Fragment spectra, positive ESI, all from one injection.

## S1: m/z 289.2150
m/z=81.070 | rel=100 | assignment=C6H9+; m/z=93.071 | rel=46 | assignment=C7H9+ loss of C12H20O2; m/z=95.086 | rel=46 | assignment=C7H11+ loss of C12H18O2; m/z=105.070 | rel=35 | assignment=C8H9+ loss of C11H20O2; m/z=107.086 | rel=39 | assignment=C8H11+ loss of C11H18O2; m/z=119.087 | rel=33; m/z=131.086 | rel=44 | assignment=C10H11+ loss of C9H18O2; m/z=133.102 | rel=39 | assignment=C10H13+ loss of C9H16O2; m/z=135.117 | rel=35 | assignment=C10H15+ loss of C9H14O2; m/z=145.101 | rel=33 | assignment=C11H13+ loss of C8H16O2;
m/z=147.117 | rel=48 | assignment=C11H15+ loss of C8H14O2; m/z=157.103 | rel=36; m/z=159.117 | rel=40 | assignment=C12H15+ loss of C7H14O2; m/z=161.135 | rel=34; m/z=227.143 | rel=89; m/z=245.153 | rel=52; m/z=253.195 | rel=79 | assignment=C19H25+ loss of 2 H2O; m/z=271.206 | rel=68 | assignment=C19H27O+ loss of H2O
ID: Tentative: Trestolone (C19H28O2, [M+H]+), CC1C=C2CC(=O)CCC2C2CCC3(C)C(O)CCC3C12, or a close isomer. Could also be Normethandrone (CC1(O)CCC2C3CCC4=CC(=O)CCC4C3CCC21C). RT = 2.9 min

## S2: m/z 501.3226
m/z=81.070 | rel=65 | assignment=C6H9+; m/z=95.086 | rel=100 | assignment=C7H11+; m/z=107.086 | rel=74 | assignment=C8H11+; m/z=109.101 | rel=67 | assignment=C8H13+; m/z=119.086 | rel=88 | assignment=C9H11+; m/z=121.101 | rel=82 | assignment=C9H13+; m/z=126.022 | rel=64; m/z=133.101 | rel=62 | assignment=C10H13+; m/z=135.117 | rel=66 | assignment=C10H15+; m/z=145.101 | rel=57 | assignment=C11H13+;
m/z=147.117 | rel=63 | assignment=C11H15+; m/z=159.117 | rel=82 | assignment=C12H15+; m/z=161.133 | rel=56 | assignment=C12H17+; m/z=163.148 | rel=64 | assignment=C12H19+; m/z=173.133 | rel=62 | assignment=C13H17+; m/z=175.148 | rel=96 | assignment=C13H19+; m/z=185.133 | rel=64 | assignment=C14H17+; m/z=187.149 | rel=60 | assignment=C14H19+
ID: Ion formula C30H45O6+; adduct and structure open. Confidence 1.00. RT = 3.8 min

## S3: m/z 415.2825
m/z=81.070 | rel=40 | assignment=C6H9+; m/z=95.086 | rel=50 | assignment=C7H11+; m/z=107.086 | rel=43 | assignment=C8H11+; m/z=119.086 | rel=59 | assignment=C9H11+; m/z=121.101 | rel=35 | assignment=C9H13+; m/z=133.101 | rel=57 | assignment=C10H13+; m/z=145.101 | rel=47 | assignment=C11H13+; m/z=147.117 | rel=37 | assignment=C11H15+; m/z=159.117 | rel=49 | assignment=C12H15+; m/z=211.148 | rel=57 | assignment=C16H19+;
m/z=225.164 | rel=34 | assignment=C17H21+ loss of C9H18O4; m/z=247.169 | rel=58 | assignment=C16H23O2+ loss of C10H16O2; m/z=261.185 | rel=64 | assignment=C17H25O2+ loss of C9H14O2; m/z=292.118 | rel=34; m/z=361.253 | rel=64 | assignment=C26H33O+ loss of 3 H2O; m/z=379.263 | rel=85 | assignment=C26H35O2+ loss of 2 H2O; m/z=397.272 | rel=100 | assignment=C26H37O3+ loss of H2O; m/z=398.285 | rel=37 | assignment=C26H38O3+•
ID: Ion formula C26H39O4+; adduct and structure open. Confidence 1.00. RT = 4.2 min

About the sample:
Source: Mus musculus
MS platform: Q-Exactive
Preparation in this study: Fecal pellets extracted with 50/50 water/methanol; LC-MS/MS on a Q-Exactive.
Sample metadata: setting: In chamber; cage: 5; material: feces; time: collection 10; medium: high-fat diet; latitude and longitude as deposited: 32.84 N, 117.26 W; dose: 6 weeks; treatment: intermittent hypoxia (IHH); genotype: LDLR knockout; extract: 50/50 water/methanol
Data set: Mouse Fecal Metabolites
MassIVE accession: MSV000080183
